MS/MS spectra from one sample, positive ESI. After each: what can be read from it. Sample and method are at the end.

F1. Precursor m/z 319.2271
Masse 93.0700, Int. 6 = C7H9+; Masse 107.0856, Int. 5 = C8H11+; Masse 109.1013, Int. 5 = C8H13+; Masse 117.0697, Int. 6 = C9H9+; Masse 119.0856, Int. 5 = C9H11+; Masse 121.1012, Int. 7 = C9H13+ (C11H18O3 lost); Masse 131.0855, Int. 8 = C10H11+ (C10H20O3 lost); Masse 133.1013, Int. 7 = C10H13+ (C10H18O3 lost); Masse 135.0805, Int. 10 = C9H11O+ (C11H20O2 lost); Masse 137.0597, Int. 7 = C8H9O2+ (C12H22O lost); Masse 149.0960, Int. 9 = C10H13O+ (C10H18O2 lost); Masse 151.1118, Int. 6 = C10H15O+ (C10H16O2 lost); Masse 165.1277, Int. 5 = C11H17O+ (C9H14O2 lost); Masse 171.1167, Int. 5 = C13H15+ (C7H16O3 lost); Masse 189.1635, Int. 5 = C14H21+ (C6H10O3 lost); Masse 191.1430, Int. 5 = C13H19O+ (C7H12O2 lost); Masse 217.1583, Int. 7 = C15H21O+ (C5H10O2 lost); Masse 255.2107, Int. 7 = C19H27+ (CH2O2 + H2O lost); Masse 273.2214, Int. 10 = C19H29O+ (CH2O2 lost); Masse 283.2056, Int. 15 = C20H27O+ (2 H2O lost); Masse 301.2162, Int. 45 = C20H29O2+ (H2O lost); Masse 319.2265, Int. 100 = C20H31O3+ (precursor)
-> Composition C20H31O3+; not identified further. Confidence 1.00. tR 9.9 min.

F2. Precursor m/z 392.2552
Masse 207.1126, Int. 5 = C11H15N2O2+ (C10H19NO2 lost); Masse 224.1392, Int. 3; Masse 290.1860, Int. 2; Masse 308.1967, Int. 100 = C16H26N3O3+ (C5H8O lost); Masse 374.2440, Int. 43 = C21H32N3O3+ (H2O lost); Masse 392.2545, Int. 21 = C21H34N3O4+ (precursor)
-> Likely formula C21H33N3O4 ([M+H]+, ion C21H34N3O4+). Likely class: Benzene and substituted derivatives. Confidence 0.99. tR 10.3 min.
Structure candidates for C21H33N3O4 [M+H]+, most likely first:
- CC(C)(C)C(=O)Nc1cc(NC(=O)C(C)(C)C)c(O)c(NC(=O)C(C)(C)C)c1 (in silico), p=4%
- CC(C)CC(=O)Nc1cc(NC(=O)CC(C)C)c(O)c(NC(=O)CC(C)C)c1 (in silico), p=4%
- CCCCC(=O)Nc1cc(NC(=O)CCCC)c(O)c(NC(=O)CCCC)c1 (in silico), p=3%
- something else, p=89%

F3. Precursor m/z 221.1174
Masse 125.0597, Int. 1 = C7H9O2+ (C6H8O lost); Masse 133.1011, Int. 1 = C10H13+ (C3H4O3 lost); Masse 137.0597, Int. 8 = C8H9O2+ (C5H8O lost); Masse 151.1118, Int. 2 = C10H15O+ (C3H2O2 lost); Masse 165.0546, Int. 16 = C9H9O3+ (C4H8 lost); Masse 175.1117, Int. 2 = C12H15O+ (CH2O2 lost); Masse 193.1221, Int. 16 = C12H17O2+ (CO lost); Masse 221.1172, Int. 100 = C13H17O3+ (precursor)
-> Composition C13H17O3+; not identified further. Confidence 1.00. tR 10.3 min.

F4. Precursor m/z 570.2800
Masse 91.0542, Int. 3 = C7H7+; Masse 93.0700, Int. 5 = C7H9+; Masse 95.0856, Int. 5 = C7H11+; Masse 98.9843, Int. 4 = H4O4P+; Masse 103.0391, Int. 4; Masse 105.0700, Int. 4 = C8H9+; Masse 106.0499, Int. 38 = C3H8NO3+; Masse 107.0855, Int. 4 = C8H11+; Masse 119.0855, Int. 6 = C9H11+; Masse 121.1010, Int. 3 = C9H13+; Masse 131.0855, Int. 5 = C10H11+; Masse 133.0859, Int. 11; Masse 133.1012, Int. 5 = C10H13+; Masse 145.1013, Int. 4 = C11H13+; Masse 155.0105, Int. 4 = C3H8O5P+; Masse 173.0207, Int. 6 = C3H10O6P+; Masse 177.1119, Int. 4; Masse 184.0732, Int. 6; Masse 293.2258, Int. 3; Masse 311.2369, Int. 3 = C22H31O+; Masse 385.2736, Int. 100; Masse 398.2685, Int. 4
-> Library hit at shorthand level: LPS 22:6 | C28H44NO9P | [M+H]+. Class: lysophosphatidylserine. tR 10.4 min.

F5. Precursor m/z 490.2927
Masse 104.1071, Int. 53 = C5H14NO+; Masse 124.9999, Int. 2; Masse 173.1650, Int. 1; Masse 184.0731, Int. 100 = C5H15NO4P+; Masse 258.1099, Int. 2; Masse 307.2265, Int. 3; Masse 472.2815, Int. 7 = C24H43NO6P+ (H2O lost); Masse 490.2923, Int. 12 = C24H45NO7P+ (precursor)
-> [M+H]+ of LPC 16:3, C24H44NO7P (rule-based lipid annotation). tR 11.0 min.

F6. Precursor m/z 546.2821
Masse 91.0543, Int. 5 = C7H7+; Masse 93.0699, Int. 7 = C7H9+; Masse 95.0856, Int. 7 = C7H11+; Masse 98.9842, Int. 9 = H4O4P+; Masse 105.0700, Int. 6 = C8H9+; Masse 106.0499, Int. 100 = C3H8NO3+; Masse 119.0855, Int. 11 = C9H11+; Masse 121.0648, Int. 7 = C8H9O+; Masse 121.1011, Int. 6 = C9H13+; Masse 133.0858, Int. 25 = C6H13O3+; Masse 133.1010, Int. 9 = C10H13+; Masse 147.1166, Int. 6 = C11H15+; Masse 155.0101, Int. 8 = C3H8O5P+; Masse 171.1168, Int. 6 = C13H15+; Masse 173.0205, Int. 15 = C3H10O6P+; Masse 177.1118, Int. 7 = C8H17O4+; Masse 189.1634, Int. 6 = C14H21+; Masse 203.1788, Int. 16 = C15H23+; Masse 269.2263, Int. 15 = C20H29+; Masse 287.2365, Int. 15 = C20H31O+; Masse 361.2735, Int. 57 = C23H37O3+ (C3H8NO6P lost); Masse 374.2687, Int. 8 = C23H36NO3+ (C3H9O6P lost)
-> [M+H]+ of LPS 20:4, C26H44NO9P. Confidence 0.92. tR 11.8 min.

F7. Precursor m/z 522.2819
Masse 95.0854, Int. 6 = C7H11+; Masse 98.9841, Int. 4 = H4O4P+; Masse 104.1070, Int. 2 = C5H14NO+; Masse 106.0498, Int. 63 = C3H8NO3+; Masse 107.0853, Int. 2; Masse 109.1011, Int. 4 = C8H13+; Masse 119.0858, Int. 1 = C9H11+; Masse 121.1007, Int. 3; Masse 123.1169, Int. 3 = C9H15+; Masse 135.1169, Int. 2; Masse 149.1326, Int. 2; Masse 151.1475, Int. 1; Masse 155.0101, Int. 13 = C3H8O5P+; Masse 163.1478, Int. 2; Masse 173.0206, Int. 8 = C3H10O6P+; Masse 175.1477, Int. 1; Masse 184.0735, Int. 2 = C5H15NO4P+; Masse 242.0417, Int. 2; Masse 245.2259, Int. 4; Masse 263.2362, Int. 9 = C18H31O+; Masse 337.2733, Int. 100 = C21H37O3+ (C3H8NO6P lost); Masse 350.2686, Int. 8 = C21H36NO3+ (C3H9O6P lost)
-> Level 3: related to LPS 18:0, with -H4 (-4.0313 Da). (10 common, 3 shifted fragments) Likely C24H44NO9P, observed as [M+H]+. Likely change: four fewer hydrogens (two more double bonds or rings). The formula is firmer than the structure. tR 12.0 min.

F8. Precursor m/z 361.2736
Masse 91.0543, Int. 31 = C7H7+; Masse 93.0699, Int. 33 = C7H9+; Masse 95.0856, Int. 42 = C7H11+; Masse 105.0699, Int. 32 = C8H9+; Masse 107.0855, Int. 22 = C8H11+; Masse 109.1012, Int. 19 = C8H13+; Masse 117.0699, Int. 14 = C9H9+; Masse 119.0856, Int. 42 = C9H11+; Masse 121.1011, Int. 26 = C9H13+; Masse 129.0546, Int. 37 = C6H9O3+; Masse 131.0854, Int. 21 = C10H11+; Masse 133.1012, Int. 32 = C10H13+; Masse 135.1166, Int. 12 = C10H15+; Masse 145.1011, Int. 12 = C11H13+; Masse 147.1169, Int. 18 = C11H15+; Masse 161.1325, Int. 10 = C12H17+; Masse 175.1117, Int. 14 = C12H15O+ (C11H22O2 lost); Masse 203.1386, Int. 10; Masse 203.1791, Int. 24 = C15H23+ (C8H14O3 lost); Masse 269.2259, Int. 24 = C20H29+ (C3H8O3 lost); Masse 287.2362, Int. 14 = C20H31O+ (C3H6O2 lost); Masse 361.2734, Int. 100 = C23H37O3+ (precursor)
-> Composition C23H37O3+; not identified further. Confidence 1.00. tR 12.1 min.

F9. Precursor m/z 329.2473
Masse 91.0543, Int. 5 = C7H7+; Masse 93.0700, Int. 5 = C7H9+; Masse 95.0855, Int. 6 = C7H11+; Masse 105.0699, Int. 6 = C8H9+; Masse 107.0856, Int. 5 = C8H11+; Masse 109.1012, Int. 4 = C8H13+; Masse 117.0698, Int. 9 = C9H9+; Masse 119.0855, Int. 8 = C9H11+; Masse 121.1012, Int. 8 = C9H13+; Masse 131.0855, Int. 15 = C10H11+ (C12H22O2 lost); Masse 133.1012, Int. 9 = C10H13+ (C12H20O2 lost); Masse 135.1168, Int. 7 = C10H15+ (C12H18O2 lost); Masse 145.1010, Int. 12 = C11H13+ (C11H20O2 lost); Masse 147.1167, Int. 6 = C11H15+ (C11H18O2 lost); Masse 159.1168, Int. 14 = C12H15+ (C10H18O2 lost); Masse 161.1323, Int. 4 = C12H17+ (C10H16O2 lost); Masse 171.1167, Int. 4 = C13H15+ (C9H18O2 lost); Masse 173.1323, Int. 13 = C13H17+ (C9H16O2 lost); Masse 187.1479, Int. 8 = C14H19+ (C8H14O2 lost); Masse 201.1633, Int. 9 = C15H21+ (C7H12O2 lost); Masse 311.2362, Int. 5 = C22H31O+ (H2O lost); Masse 329.2473, Int. 100 = C22H33O2+ (precursor)
-> Composition C22H33O2+; not identified further. Confidence 1.00. tR 13.7 min.

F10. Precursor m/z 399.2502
Masse 98.9843, Int. 14; Masse 101.0600, Int. 1; Masse 101.0962, Int. 16; Masse 111.0440, Int. 3; Masse 124.9998, Int. 7 = C2H6O4P+; Masse 129.0548, Int. 2; Masse 143.0103, Int. 24 = C2H8O5P+; Masse 195.1375, Int. 1; Masse 199.0728, Int. 100 = C6H16O5P+; Masse 225.0885, Int. 2 = C8H18O5P+ (C10H22O2 lost); Masse 243.0989, Int. 4 = C8H20O6P+ (C10H20O lost); Masse 299.1617, Int. 19 = C12H28O6P+ (C6H12O lost); Masse 381.3174, Int. 1
-> C18H39O7P, [M+H]+: Tri(butoxyethyl)phosphate or an isomer (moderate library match). CCCCOCCOP(=O)(OCCOCCCC)OCCOCCCC. Compound class: Organic phosphoric acids and derivatives. tR 14.1 min.

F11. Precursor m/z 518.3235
Masse 104.1071, Int. 55 = C5H14NO+; Masse 124.9999, Int. 1; Masse 184.0731, Int. 100 = C5H15NO4P+; Masse 258.1100, Int. 3; Masse 335.2578, Int. 2; Masse 500.3129, Int. 9 = C26H47NO6P+ (H2O lost); Masse 518.3235, Int. 16 = C26H49NO7P+ (precursor)
-> Lipid: LPC 18:3 (C26H48NO7P, [M+H]+). tR 14.3 min.

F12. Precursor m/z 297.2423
Masse 93.0701, Int. 36 = C7H9+; Masse 95.0856, Int. 91 = C7H11+; Masse 97.1013, Int. 63 = C7H13+; Masse 99.0807, Int. 31 = C6H11O+ (C12H22O2 lost); Masse 107.0856, Int. 50 = C8H11+ (C10H22O3 lost); Masse 109.1012, Int. 99 = C8H13+ (C10H20O3 lost); Masse 121.1012, Int. 55 = C9H13+ (C9H20O3 lost); Masse 123.1169, Int. 50 = C9H15+ (C9H18O3 lost); Masse 125.0961, Int. 74 = C8H13O+ (C10H20O2 lost); Masse 133.1011, Int. 25 = C10H13+ (C8H20O3 lost); Masse 135.0802, Int. 23 = C9H11O+ (C9H22O2 lost); Masse 135.1168, Int. 76 = C10H15+ (C8H18O3 lost); Masse 137.0960, Int. 56 = C9H13O+ (C9H20O2 lost); Masse 147.1169, Int. 34 = C11H15+ (C7H18O3 lost); Masse 149.1320, Int. 33 = C11H17+ (C7H16O3 lost); Masse 153.1276, Int. 27 = C10H17O+ (C8H16O2 lost); Masse 177.1276, Int. 26; Masse 241.1352, Int. 52; Masse 251.2366, Int. 62 = C17H31O+ (CH2O2 lost); Masse 261.2206, Int. 40 = C18H29O+ (2 H2O lost); Masse 279.2318, Int. 100 = C18H31O2+ (H2O lost); Masse 280.1273, Int. 28
-> Composition C18H33O3+; not identified further. Confidence 1.00. tR 14.4 min.

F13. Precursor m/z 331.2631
Masse 91.0544, Int. 9 = C7H7+; Masse 95.0856, Int. 6 = C7H11+; Masse 105.0700, Int. 12 = C8H9+; Masse 117.0699, Int. 4 = C9H9+; Masse 119.0856, Int. 13 = C9H11+; Masse 121.1013, Int. 5 = C9H13+; Masse 131.0855, Int. 11 = C10H11+; Masse 133.1012, Int. 12 = C10H13+ (C12H22O2 lost); Masse 145.1011, Int. 8 = C11H13+ (C11H22O2 lost); Masse 147.1169, Int. 6 = C11H15+ (C11H20O2 lost); Masse 161.1324, Int. 5 = C12H17+ (C10H18O2 lost); Masse 175.1480, Int. 5 = C13H19+ (C9H16O2 lost); Masse 189.1635, Int. 6 = C14H21+ (C8H14O2 lost); Masse 203.1792, Int. 9 = C15H23+ (C7H12O2 lost); Masse 215.1793, Int. 4 = C16H23+ (C6H12O2 lost); Masse 217.1949, Int. 7 = C16H25+ (C6H10O2 lost); Masse 219.1376, Int. 4 = C14H19O2+ (C8H16 lost); Masse 233.1535, Int. 6 = C15H21O2+ (C7H14 lost); Masse 247.1692, Int. 8 = C16H23O2+ (C6H12 lost); Masse 261.1846, Int. 7 = C17H25O2+ (C5H10 lost); Masse 313.2525, Int. 5 = C22H33O+ (H2O lost); Masse 331.2629, Int. 100 = C22H35O2+ (precursor)
-> Composition C22H35O2+; not identified further. Confidence 1.00. tR 14.8 min.

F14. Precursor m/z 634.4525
Masse 121.0648, Int. 22 = C8H9O+; Masse 131.0702, Int. 7 = C6H11O3+; Masse 133.0859, Int. 100 = C6H13O3+; Masse 147.0803, Int. 12 = C10H11O+; Masse 149.0959, Int. 4 = C10H13O+; Masse 163.1116, Int. 4; Masse 165.0908, Int. 27 = C10H13O2+; Masse 167.1066, Int. 3; Masse 175.0963, Int. 4; Masse 177.1119, Int. 25 = C8H17O4+; Masse 184.0732, Int. 4; Masse 191.1062, Int. 6 = C12H15O2+; Masse 193.1221, Int. 3; Masse 209.1169, Int. 12 = C12H17O3+; Masse 211.1325, Int. 4; Masse 221.1381, Int. 4; Masse 247.2055, Int. 44 = C17H27O+; Masse 273.2213, Int. 6 = C19H29O+; Masse 291.2318, Int. 76 = C19H31O2+; Masse 317.2473, Int. 3; Masse 335.2583, Int. 6 = C21H35O3+; Masse 491.2836, Int. 3
-> [M+NH4]+ of C33H60O10: Nonoxynol-9, CCCCCCCCCc1ccc(OCCOCCOCCOCCOCCOCCOCCOCCOCCO)cc1, or an isomer much like it. Likely class: Phenol ethers. Confidence 1.00. tR 15.0 min.
Structure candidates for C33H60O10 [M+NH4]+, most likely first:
- Nonoxynol-9, CCCCCCCCCc1ccc(OCCOCCOCCOCCOCCOCCOCCOCCOCCO)cc1, p=33%
- CCC(C)CC(C)(CC)c1ccc(OCCOCCOCCOCCOCCOCCOCCOCCOCCO)cc1, p=6%
- CCC(C)CCC(CC)c1ccc(OCCOCCOCCOCCOCCOCCOCCOCCOCCO)cc1, p=5%
- CCCCCCC(C)(C)c1ccc(OCCOCCOCCOCCOCCOCCOCCOCCOCCO)cc1, p=4%
- something else, p=52%

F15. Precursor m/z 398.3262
Masse 95.0856, Int. 3 = C7H11+; Masse 97.1011, Int. 3 = C7H13+; Masse 109.1011, Int. 3 = C8H13+; Masse 121.1011, Int. 4 = C9H13+; Masse 123.1167, Int. 3 = C9H15+; Masse 135.1168, Int. 5 = C10H15+; Masse 139.1115, Int. 2 = C9H15O+; Masse 144.1017, Int. 12 = C7H14NO2+; Masse 149.1324, Int. 4 = C11H17+; Masse 153.1267, Int. 2 = C10H17O+; Masse 157.0493, Int. 2 = C7H9O4+; Masse 163.1476, Int. 2 = C12H19+; Masse 167.1432, Int. 2 = C11H19O+; Masse 219.2105, Int. 6 = C16H27+ (C7H17NO4 lost); Masse 237.2209, Int. 9 = C16H29O+ (C7H15NO3 lost); Masse 241.1432, Int. 2 = C13H21O4+ (C10H23N lost); Masse 255.1585, Int. 3 = C14H23O4+ (C9H21N lost); Masse 269.1746, Int. 3 = C15H25O4+ (C8H19N lost); Masse 283.1901, Int. 3 = C16H27O4+ (C7H17N lost); Masse 297.2060, Int. 2 = C17H29O4+ (C6H15N lost); Masse 339.2527, Int. 17 = C20H35O4+ (C3H9N lost); Masse 398.3256, Int. 100 = C23H44NO4+ (precursor)
-> Composition C23H44NO4+; not identified further. Likely class: Fatty Acyls. Confidence 1.00. tR 15.0 min.

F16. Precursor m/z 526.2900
Masse 91.0543, Int. 9 = C7H7+; Masse 93.0699, Int. 11 = C7H9+; Masse 95.0855, Int. 8 = C7H11+; Masse 105.0699, Int. 8 = C8H9+; Masse 107.0855, Int. 8 = C8H11+; Masse 109.1012, Int. 4; Masse 117.0699, Int. 5 = C9H9+; Masse 119.0855, Int. 11 = C9H11+; Masse 121.1011, Int. 5 = C9H13+; Masse 124.9999, Int. 3; Masse 131.0854, Int. 9 = C10H11+; Masse 133.1012, Int. 8 = C10H13+; Masse 135.1167, Int. 3; Masse 143.0853, Int. 3; Masse 145.1010, Int. 7 = C11H13+; Masse 147.1167, Int. 5 = C11H15+; Masse 159.1167, Int. 4 = C12H15+; Masse 171.1167, Int. 3; Masse 173.1323, Int. 3; Masse 181.0257, Int. 6 = C5H10O5P+; Masse 354.2791, Int. 4; Masse 385.2734, Int. 100 = C25H37O3+ (C2H8NO4P lost)
-> lysophosphatidylethanolamine; LPE 22:6; C27H44NO7P; [M+H]+. tR 15.2 min.

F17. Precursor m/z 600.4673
Masse 131.0701, Int. 3; Masse 133.0858, Int. 100 = C6H13O3+; Masse 140.1434, Int. 3; Masse 175.0961, Int. 2; Masse 177.1118, Int. 25 = C8H17O4+; Masse 221.1381, Int. 4; Masse 239.1484, Int. 1; Masse 283.1750, Int. 1; Masse 327.2010, Int. 2; Masse 371.2278, Int. 3; Masse 415.2535, Int. 9 = C18H39O10+ (C12H27N lost); Masse 460.4121, Int. 1; Masse 487.4228, Int. 1
-> [M+NH4]+ of C30H62O10: Polidocanol, CCCCCCCCCCCCOCCOCCOCCOCCOCCOCCOCCOCCOCCO, or an isomer much like it. Likely class: Organooxygen compounds. Confidence 0.95. tR 15.2 min.
Structure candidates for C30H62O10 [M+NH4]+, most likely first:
- Polidocanol, CCCCCCCCCCCCOCCOCCOCCOCCOCCOCCOCCOCCOCCO, p=44%
- something else, p=56%

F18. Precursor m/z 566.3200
Masse 104.1071, Int. 4 = C5H14NO+; Masse 146.9817, Int. 55 = C2H5NaO4P+; Masse 184.0731, Int. 6; Masse 203.1796, Int. 1; Masse 361.2738, Int. 14; Masse 383.2557, Int. 25; Masse 507.2474, Int. 100 = C25H41NaO7P+ (C3H9N lost); Masse 566.3207, Int. 26 = C28H50NNaO7P+ (precursor)
-> Likely formula C28H50NO7P ([M+Na]+, ion C28H50NNaO7P+). Likely class: Glycerophospholipids. Confidence 0.93. tR 15.2 min.

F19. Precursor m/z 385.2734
Masse 91.0543, Int. 100 = C7H7+; Masse 93.0699, Int. 91 = C7H9+; Masse 95.0855, Int. 45 = C7H11+; Masse 97.0648, Int. 23 = C6H9O+; Masse 105.0699, Int. 69 = C8H9+; Masse 107.0856, Int. 46 = C8H11+; Masse 109.0648, Int. 27 = C7H9O+; Masse 109.1012, Int. 17 = C8H13+; Masse 117.0699, Int. 38 = C9H9+; Masse 119.0855, Int. 62 = C9H11+; Masse 121.1012, Int. 24 = C9H13+; Masse 129.0698, Int. 16 = C10H9+; Masse 131.0854, Int. 56 = C10H11+; Masse 133.1011, Int. 37 = C10H13+; Masse 143.0854, Int. 18 = C11H11+; Masse 145.1011, Int. 33 = C11H13+; Masse 147.1169, Int. 17 = C11H15+; Masse 157.1010, Int. 12 = C12H13+; Masse 159.1167, Int. 17 = C12H15+; Masse 161.1324, Int. 9 = C12H17+; Masse 173.1325, Int. 8 = C13H17+; Masse 385.2767, Int. 11 = C25H37O3+ (precursor)
-> Composition C25H37O3+; not identified further. Confidence 1.00. tR 15.3 min.

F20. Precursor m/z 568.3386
Masse 104.1071, Int. 53 = C5H14NO+; Masse 124.9999, Int. 2; Masse 184.0732, Int. 100 = C5H15NO4P+; Masse 258.1100, Int. 2; Masse 550.3286, Int. 8 = C30H49NO6P+ (H2O lost); Masse 568.3388, Int. 12 = C30H51NO7P+ (precursor)
-> [M+H]+ of LPC 22:6, C30H50NO7P (rule-based lipid annotation). tR 15.4 min.

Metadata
Species: Mus musculus; MERS coronavirus
Mass spectrometer: LTQ Orbitrap Velos
Time: day 4
Material: lung
Method: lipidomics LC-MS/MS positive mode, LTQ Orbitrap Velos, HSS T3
Strain: C57BL/6J-hDPP4
Treatment: icMERS-CoV MA1 infection, 5x10^6 pfu
Dose: 5x10^6 pfu
Dataset: Mouse lung lipidome response to an icMERS coronavirus MM001
